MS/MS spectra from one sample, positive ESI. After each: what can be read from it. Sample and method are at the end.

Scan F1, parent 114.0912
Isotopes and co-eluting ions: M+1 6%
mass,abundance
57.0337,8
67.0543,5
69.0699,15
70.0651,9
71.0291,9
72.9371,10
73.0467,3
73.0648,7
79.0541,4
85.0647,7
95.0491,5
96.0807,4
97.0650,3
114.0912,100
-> The ion is C6H12NO+. (p = 1.00). Retention 4.9 min. Collision energy 40.
Chance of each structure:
- Caprolactam, OC1=NCCCCC1 as [M+H]+: 0.24
- Aminocaproic acid, NCCCCCC(=O)O as [M+H-H2O]+: 0.10
- something else: 0.66
Peaks:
- 57.0337 C3H5O+ (loss of C3H7N)
- 67.0543 C5H7+ (loss of CH5NO)
- 69.0699 C5H9+ (loss of CH3NO)
- 70.0651 C4H8N+ (loss of C2H4O)
- 73.0648 C4H9O+ (loss of C2H3N)
- 79.0541 C6H7+ (loss of H2O + NH3)
- 85.0647 C5H9O+ (loss of CH3N)
- 96.0807 C6H10N+ (loss of H2O)
- 97.0650 C6H9O+ (loss of NH3)
- 114.0912 C6H12NO+ (precursor)

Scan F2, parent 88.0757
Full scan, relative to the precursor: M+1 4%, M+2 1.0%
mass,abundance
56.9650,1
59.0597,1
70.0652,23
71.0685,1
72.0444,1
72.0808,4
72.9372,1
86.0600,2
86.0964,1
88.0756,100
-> The ion is C4H10NO+. (p = 1.00). Retention 5.0 min. Collision energy 40.
Peaks:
- 70.0652 C4H8N+ (loss of H2O)
- 88.0756 C4H10NO+ (precursor)

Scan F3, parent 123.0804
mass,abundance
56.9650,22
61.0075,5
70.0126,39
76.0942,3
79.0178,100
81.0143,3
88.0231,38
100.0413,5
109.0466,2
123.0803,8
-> Likely formula C8H10O ([M+H]+, ion C8H11O+). (p = 0.96). Retention 5.1 min. Collision energy 40.
Peaks:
- 79.0178 C5H3O+ (loss of C3H8)
- 123.0803 C8H11O+ (precursor)

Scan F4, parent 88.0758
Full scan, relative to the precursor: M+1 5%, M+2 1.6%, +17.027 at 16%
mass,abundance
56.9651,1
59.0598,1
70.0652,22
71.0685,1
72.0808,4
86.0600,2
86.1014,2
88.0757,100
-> Likely formula C4H9NO ([M+H]+, ion C4H10NO+). (p = 0.96). Retention 5.2 min. Collision energy 40.
Peaks:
- 70.0652 C4H8N+ (loss of H2O)
- 88.0757 C4H10NO+ (precursor)

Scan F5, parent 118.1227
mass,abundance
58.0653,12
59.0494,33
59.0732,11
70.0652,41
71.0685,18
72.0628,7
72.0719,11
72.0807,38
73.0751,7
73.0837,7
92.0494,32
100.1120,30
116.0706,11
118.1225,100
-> Likely formula C6H15NO ([M+H]+, ion C6H16NO+). Class: Organonitrogen compounds. (p = 0.95). Retention 5.2 min. Collision energy 40.
Chance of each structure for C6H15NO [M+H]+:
- N,N-Diethylethanolamine, CCN(CC)CCO: 0.26
- something else: 0.74
Peaks:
- 58.0653 C3H8N+ (loss of C3H8O)
- 59.0494 C3H7O+ (loss of C3H9N)
- 70.0652 C4H8N+ (loss of C2H8O)
- 72.0807 C4H10N+ (loss of C2H6O)
- 100.1120 C6H14N+ (loss of H2O)
- 118.1225 C6H16NO+ (precursor)

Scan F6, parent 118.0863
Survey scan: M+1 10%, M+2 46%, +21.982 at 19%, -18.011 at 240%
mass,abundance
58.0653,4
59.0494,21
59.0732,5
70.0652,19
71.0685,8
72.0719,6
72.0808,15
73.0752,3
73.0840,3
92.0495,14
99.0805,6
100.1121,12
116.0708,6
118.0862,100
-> The ion is C5H12NO2+. (p = 0.98). Retention 5.2 min. Collision energy 40.
Peaks:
- 58.0653 C3H8N+ (loss of C2H4O2)
- 59.0494 C3H7O+ (loss of C2H5NO)
- 70.0652 C4H8N+ (loss of CH4O2)
- 72.0808 C4H10N+ (loss of CH2O2)
- 118.0862 C5H12NO2+ (precursor)

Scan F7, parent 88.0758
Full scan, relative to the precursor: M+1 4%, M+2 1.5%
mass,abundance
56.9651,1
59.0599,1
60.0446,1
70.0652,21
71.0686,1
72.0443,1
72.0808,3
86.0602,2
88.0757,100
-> Likely formula C4H9NO ([M+H]+, ion C4H10NO+). (p = 0.97). Retention 5.4 min. Collision energy 40.
Peaks:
- 70.0652 C4H8N+ (loss of H2O)
- 72.0443 C3H6NO+ (loss of CH4)
- 88.0757 C4H10NO+ (precursor)

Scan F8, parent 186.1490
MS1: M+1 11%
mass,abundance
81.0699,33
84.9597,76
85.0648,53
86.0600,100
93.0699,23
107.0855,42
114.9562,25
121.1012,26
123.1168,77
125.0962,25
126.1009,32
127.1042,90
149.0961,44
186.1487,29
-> The ion is C10H20NO2+. (p = 0.99). Retention 5.4 min. Collision energy 40.
Peaks:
- 81.0699 C6H9+
- 85.0648 C5H9O+
- 93.0699 C7H9+ (loss of C3H11NO2)
- 107.0855 C8H11+ (loss of C2H9NO2)
- 121.1012 C9H13+ (loss of CH7NO2)
- 123.1168 C9H15+ (loss of CH5NO2)
- 125.0962 C8H13O+ (loss of C2H7NO)
- 186.1487 C10H20NO2+ (precursor)

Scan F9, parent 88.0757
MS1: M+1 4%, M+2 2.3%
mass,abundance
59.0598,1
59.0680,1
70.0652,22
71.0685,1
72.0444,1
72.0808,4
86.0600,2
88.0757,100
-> Likely formula C4H9NO ([M+H]+, ion C4H10NO+). (p = 0.97). Retention 5.5 min. Collision energy 40.
Peaks:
- 70.0652 C4H8N+ (loss of H2O)
- 72.0444 C3H6NO+ (loss of CH4)
- 88.0757 C4H10NO+ (precursor)

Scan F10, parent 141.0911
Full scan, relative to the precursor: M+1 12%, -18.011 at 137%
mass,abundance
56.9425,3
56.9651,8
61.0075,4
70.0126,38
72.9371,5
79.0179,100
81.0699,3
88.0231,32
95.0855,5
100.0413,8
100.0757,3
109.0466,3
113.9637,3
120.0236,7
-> Likely formula C8H12O2 ([M+H]+, ion C8H13O2+). (p = 0.91). Retention 5.7 min. Collision energy 40.
Chance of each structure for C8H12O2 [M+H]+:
- 2E,5-Hexadienyl acetate, C=CCC=CCOC(C)=O: 0.13
- something else: 0.87
Peaks:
- 79.0179 C5H3O+ (loss of C3H10O)
- 95.0855 C7H11+ (loss of CH2O2)

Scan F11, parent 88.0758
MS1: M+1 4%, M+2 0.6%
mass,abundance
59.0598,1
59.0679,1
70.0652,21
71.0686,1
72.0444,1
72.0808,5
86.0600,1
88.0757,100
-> Likely formula C4H9NO ([M+H]+, ion C4H10NO+). (p = 0.96). Retention 5.7 min. Collision energy 40.
Peaks:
- 70.0652 C4H8N+ (loss of H2O)
- 72.0444 C3H6NO+ (loss of CH4)
- 88.0757 C4H10NO+ (precursor)

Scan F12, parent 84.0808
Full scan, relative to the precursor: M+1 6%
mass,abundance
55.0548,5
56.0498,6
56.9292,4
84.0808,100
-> The ion is C5H10N+. May be an in-source fragment. (p = 1.00). Retention 5.7 min. Collision energy 40.
Peaks:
- 55.0548 C4H7+ (loss of CH3N)
- 56.0498 C3H6N+ (loss of C2H4)
- 84.0808 C5H10N+ (precursor)

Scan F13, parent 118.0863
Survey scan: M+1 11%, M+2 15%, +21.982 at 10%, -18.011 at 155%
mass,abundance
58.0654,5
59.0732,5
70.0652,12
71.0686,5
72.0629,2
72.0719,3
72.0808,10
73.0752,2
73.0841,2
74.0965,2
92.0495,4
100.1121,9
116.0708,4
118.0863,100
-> The ion is C5H12NO2+. (p = 1.00). Retention 5.8 min. Collision energy 40.
Peaks:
- 58.0654 C3H8N+ (loss of C2H4O2)
- 70.0652 C4H8N+ (loss of CH4O2)
- 72.0808 C4H10N+ (loss of CH2O2)
- 74.0965 C4H12N+ (loss of CO2)
- 118.0863 C5H12NO2+ (precursor)

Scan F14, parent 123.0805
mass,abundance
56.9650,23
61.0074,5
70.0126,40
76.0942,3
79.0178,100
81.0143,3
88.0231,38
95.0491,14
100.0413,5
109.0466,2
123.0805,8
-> Likely formula C8H10O ([M+H]+, ion C8H11O+). (p = 0.96). Retention 5.8 min. Collision energy 40.
Peaks:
- 79.0178 C5H3O+ (loss of C3H8)
- 95.0491 C6H7O+ (loss of C2H4)
- 123.0805 C8H11O+ (precursor)

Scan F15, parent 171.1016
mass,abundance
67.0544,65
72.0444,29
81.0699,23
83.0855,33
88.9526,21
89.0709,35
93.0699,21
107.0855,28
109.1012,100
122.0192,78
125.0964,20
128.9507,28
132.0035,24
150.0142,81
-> Likely formula C9H14O3 ([M+H]+, ion C9H15O3+). (p = 0.94). Retention 5.8 min. Collision energy 40.
Peaks:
- 67.0544 C5H7+
- 81.0699 C6H9+ (loss of C3H6O3)
- 83.0855 C6H11+ (loss of C3H4O3)
- 93.0699 C7H9+ (loss of C2H6O3)
- 107.0855 C8H11+ (loss of CH2O2 + H2O)
- 109.1012 C8H13+ (loss of CH2O3)
- 125.0964 C8H13O+ (loss of CH2O2)

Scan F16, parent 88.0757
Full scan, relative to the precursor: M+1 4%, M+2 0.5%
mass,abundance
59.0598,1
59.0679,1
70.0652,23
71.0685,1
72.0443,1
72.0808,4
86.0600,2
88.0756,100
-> Likely formula C4H9NO ([M+H]+, ion C4H10NO+). (p = 0.97). Retention 5.9 min. Collision energy 40.
Peaks:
- 70.0652 C4H8N+ (loss of H2O)
- 72.0443 C3H6NO+ (loss of CH4)
- 88.0756 C4H10NO+ (precursor)

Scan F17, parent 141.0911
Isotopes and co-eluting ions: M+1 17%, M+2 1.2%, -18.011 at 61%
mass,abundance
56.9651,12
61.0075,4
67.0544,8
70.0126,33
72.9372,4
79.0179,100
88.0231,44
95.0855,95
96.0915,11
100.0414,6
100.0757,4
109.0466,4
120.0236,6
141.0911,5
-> The ion is C8H13O2+. (p = 0.91). Retention 6.0 min. Collision energy 40.
Peaks:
- 67.0544 C5H7+ (loss of C3H6O2)
- 79.0179 C5H3O+ (loss of C3H10O)
- 95.0855 C7H11+ (loss of CH2O2)
- 141.0911 C8H13O2+ (precursor)

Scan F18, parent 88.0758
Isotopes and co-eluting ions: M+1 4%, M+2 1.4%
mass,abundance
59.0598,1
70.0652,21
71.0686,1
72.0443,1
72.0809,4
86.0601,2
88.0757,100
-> Likely formula C4H9NO ([M+H]+, ion C4H10NO+). (p = 0.97). Retention 6.1 min. Collision energy 40.
Peaks:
- 70.0652 C4H8N+ (loss of H2O)
- 88.0757 C4H10NO+ (precursor)

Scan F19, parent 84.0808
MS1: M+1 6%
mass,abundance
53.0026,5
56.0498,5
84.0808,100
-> The ion is C5H10N+. May be an in-source fragment. (p = 1.00). Retention 6.1 min. Collision energy 40.
Peaks:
- 56.0498 C3H6N+ (loss of C2H4)
- 84.0808 C5H10N+ (precursor)

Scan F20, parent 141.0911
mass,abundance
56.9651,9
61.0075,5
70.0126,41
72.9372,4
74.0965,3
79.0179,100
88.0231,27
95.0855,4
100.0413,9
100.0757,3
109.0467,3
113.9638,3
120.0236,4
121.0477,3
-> Likely formula C8H12O2 ([M+H]+, ion C8H13O2+). (p = 0.91). Retention 6.1 min. Collision energy 40.
Chance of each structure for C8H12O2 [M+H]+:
- 2E,5-Hexadienyl acetate, C=CCC=CCOC(C)=O: 0.13
- something else: 0.87
Peaks:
- 79.0179 C5H3O+ (loss of C3H10O)
- 95.0855 C7H11+ (loss of CH2O2)

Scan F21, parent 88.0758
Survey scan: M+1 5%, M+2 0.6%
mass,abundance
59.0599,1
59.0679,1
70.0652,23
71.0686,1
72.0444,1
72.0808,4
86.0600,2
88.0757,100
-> The ion is C4H10NO+. (p = 1.00). Retention 6.3 min. Collision energy 40.
Peaks:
- 70.0652 C4H8N+ (loss of H2O)
- 88.0757 C4H10NO+ (precursor)

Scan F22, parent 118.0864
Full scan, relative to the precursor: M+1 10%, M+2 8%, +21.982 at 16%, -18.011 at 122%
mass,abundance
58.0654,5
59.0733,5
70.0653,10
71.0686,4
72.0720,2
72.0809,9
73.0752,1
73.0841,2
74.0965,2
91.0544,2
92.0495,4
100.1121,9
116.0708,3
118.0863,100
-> The ion is C5H12NO2+. Class: Carboxylic acids and derivatives. (p = 1.00). Retention 6.3 min. Collision energy 40.
Peaks:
- 58.0654 C3H8N+ (loss of C2H4O2)
- 70.0653 C4H8N+ (loss of CH4O2)
- 72.0809 C4H10N+ (loss of CH2O2)
- 74.0965 C4H12N+ (loss of CO2)
- 118.0863 C5H12NO2+ (precursor)

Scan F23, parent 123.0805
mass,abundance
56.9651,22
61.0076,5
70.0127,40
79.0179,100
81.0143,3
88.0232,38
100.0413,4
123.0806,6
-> Likely formula C8H10O ([M+H]+, ion C8H11O+). (p = 0.96). Retention 6.3 min. Collision energy 40.
Peaks:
- 79.0179 C5H3O+ (loss of C3H8)
- 123.0806 C8H11O+ (precursor)

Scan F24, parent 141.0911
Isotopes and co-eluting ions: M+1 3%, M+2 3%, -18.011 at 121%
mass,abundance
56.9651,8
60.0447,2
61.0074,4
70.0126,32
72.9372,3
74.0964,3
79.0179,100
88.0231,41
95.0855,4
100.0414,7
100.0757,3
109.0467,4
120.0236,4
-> Likely formula C8H12O2 ([M+H]+, ion C8H13O2+). (p = 0.91). Retention 6.4 min. Collision energy 40.
Chance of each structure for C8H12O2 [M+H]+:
- 2E,5-Hexadienyl acetate, C=CCC=CCOC(C)=O: 0.13
- something else: 0.87
Peaks:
- 79.0179 C5H3O+ (loss of C3H10O)

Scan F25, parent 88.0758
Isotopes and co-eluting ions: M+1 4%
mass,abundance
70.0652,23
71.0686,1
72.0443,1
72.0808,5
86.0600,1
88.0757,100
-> Likely formula C4H9NO ([M+H]+, ion C4H10NO+). (p = 0.81). Retention 6.5 min. Collision energy 40.
Chance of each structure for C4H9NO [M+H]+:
- 2-(1-Aziridinyl)ethanol, OCCN1CC1: 0.12
- butanal oxime, CCCC=NO: 0.05
- something else: 0.83
Peaks:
- 70.0652 C4H8N+ (loss of H2O)
- 88.0757 C4H10NO+ (precursor)

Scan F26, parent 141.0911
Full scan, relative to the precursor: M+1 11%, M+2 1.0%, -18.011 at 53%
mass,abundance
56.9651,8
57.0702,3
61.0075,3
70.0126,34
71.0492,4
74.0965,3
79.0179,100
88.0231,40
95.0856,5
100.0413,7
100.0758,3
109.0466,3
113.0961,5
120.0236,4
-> Likely formula C8H12O2 ([M+H]+, ion C8H13O2+). (p = 0.91). Retention 6.6 min. Collision energy 40.
Chance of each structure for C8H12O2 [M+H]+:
- 2E,5-Hexadienyl acetate, C=CCC=CCOC(C)=O: 0.13
- something else: 0.87
Peaks:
- 79.0179 C5H3O+ (loss of C3H10O)
- 95.0856 C7H11+ (loss of CH2O2)
- 113.0961 C7H13O+ (loss of CO)

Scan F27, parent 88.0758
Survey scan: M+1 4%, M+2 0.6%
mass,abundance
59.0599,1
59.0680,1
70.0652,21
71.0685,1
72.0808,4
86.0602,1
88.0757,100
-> The ion is C4H10NO+. (p = 1.00). Retention 6.7 min. Collision energy 40.
Peaks:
- 70.0652 C4H8N+ (loss of H2O)
- 88.0757 C4H10NO+ (precursor)

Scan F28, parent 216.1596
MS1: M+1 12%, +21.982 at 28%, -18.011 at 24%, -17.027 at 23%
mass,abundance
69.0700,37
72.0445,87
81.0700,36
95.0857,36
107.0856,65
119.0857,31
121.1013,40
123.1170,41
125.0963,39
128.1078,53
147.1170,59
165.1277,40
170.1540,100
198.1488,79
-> Likely formula C11H21NO3 ([M+H]+, ion C11H22NO3+). (p = 0.84). Retention 6.7 min. Collision energy 40.
Chance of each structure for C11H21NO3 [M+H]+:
- CN(C)C(=O)CCCCCCCC(=O)O (in silico): 0.19
- something else: 0.81
Peaks:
- 69.0700 C5H9+
- 72.0445 C3H6NO+
- 81.0700 C6H9+
- 95.0857 C7H11+
- 107.0856 C8H11+
- 119.0857 C9H11+ (loss of C2H11NO3)
- 121.1013 C9H13+ (loss of C2H9NO3)
- 123.1170 C9H15+ (loss of C2H7NO3)
- 125.0963 C8H13O+ (loss of C3H9NO2)
- 128.1078 C7H14NO+ (loss of C4H8O2)
- 170.1540 C10H20NO+ (loss of CH2O2)
- 198.1488 C11H20NO2+ (loss of H2O)

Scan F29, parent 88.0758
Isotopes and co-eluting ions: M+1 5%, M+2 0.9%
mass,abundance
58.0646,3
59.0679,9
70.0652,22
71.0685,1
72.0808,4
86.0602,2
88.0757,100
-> Likely formula C4H9NO ([M+H]+, ion C4H10NO+). (p = 0.94). Retention 6.8 min. Collision energy 40.
Peaks:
- 58.0646 C3H8N+ (loss of CH2O)
- 70.0652 C4H8N+ (loss of H2O)
- 88.0757 C4H10NO+ (precursor)

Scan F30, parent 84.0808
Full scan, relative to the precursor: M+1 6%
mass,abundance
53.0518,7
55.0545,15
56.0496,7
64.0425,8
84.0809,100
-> The ion is C5H10N+. May be an in-source fragment. (p = 1.00). Retention 6.9 min. Collision energy 40.
Peaks:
- 55.0545 C4H7+ (loss of CH3N)
- 56.0496 C3H6N+ (loss of C2H4)
- 84.0809 C5H10N+ (precursor)

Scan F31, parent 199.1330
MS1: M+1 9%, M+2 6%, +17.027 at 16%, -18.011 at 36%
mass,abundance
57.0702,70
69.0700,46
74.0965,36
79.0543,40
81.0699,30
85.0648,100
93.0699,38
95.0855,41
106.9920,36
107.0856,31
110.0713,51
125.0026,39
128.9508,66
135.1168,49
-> The ion is C11H19O3+. (p = 0.94). Retention 6.9 min. Collision energy 40.
Peaks:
- 57.0702 C4H9+
- 69.0700 C5H9+
- 79.0543 C6H7+
- 81.0699 C6H9+
- 85.0648 C5H9O+
- 93.0699 C7H9+
- 95.0855 C7H11+
- 107.0856 C8H11+ (loss of C3H8O3)
- 135.1168 C10H15+ (loss of CH2O2 + H2O)

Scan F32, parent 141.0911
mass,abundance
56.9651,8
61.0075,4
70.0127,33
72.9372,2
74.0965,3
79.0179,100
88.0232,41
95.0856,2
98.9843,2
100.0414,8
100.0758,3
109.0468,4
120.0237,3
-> Likely formula C8H12O2 ([M+H]+, ion C8H13O2+). (p = 0.91). Retention 7.0 min. Collision energy 40.
Chance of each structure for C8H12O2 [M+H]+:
- 2E,5-Hexadienyl acetate, C=CCC=CCOC(C)=O: 0.13
- something else: 0.87
Peaks:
- 79.0179 C5H3O+ (loss of C3H10O)

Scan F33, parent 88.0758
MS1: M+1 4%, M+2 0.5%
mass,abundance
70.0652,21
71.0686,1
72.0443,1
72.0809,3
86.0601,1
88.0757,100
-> The ion is C4H10NO+. (p = 0.96). Retention 7.0 min. Collision energy 40.
Peaks:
- 70.0652 C4H8N+ (loss of H2O)
- 88.0757 C4H10NO+ (precursor)

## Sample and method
Sample origin: Caenorhabditis elegans
This injection: extract: Unfractionated; treatment: heat shock; method: positive mode
Project: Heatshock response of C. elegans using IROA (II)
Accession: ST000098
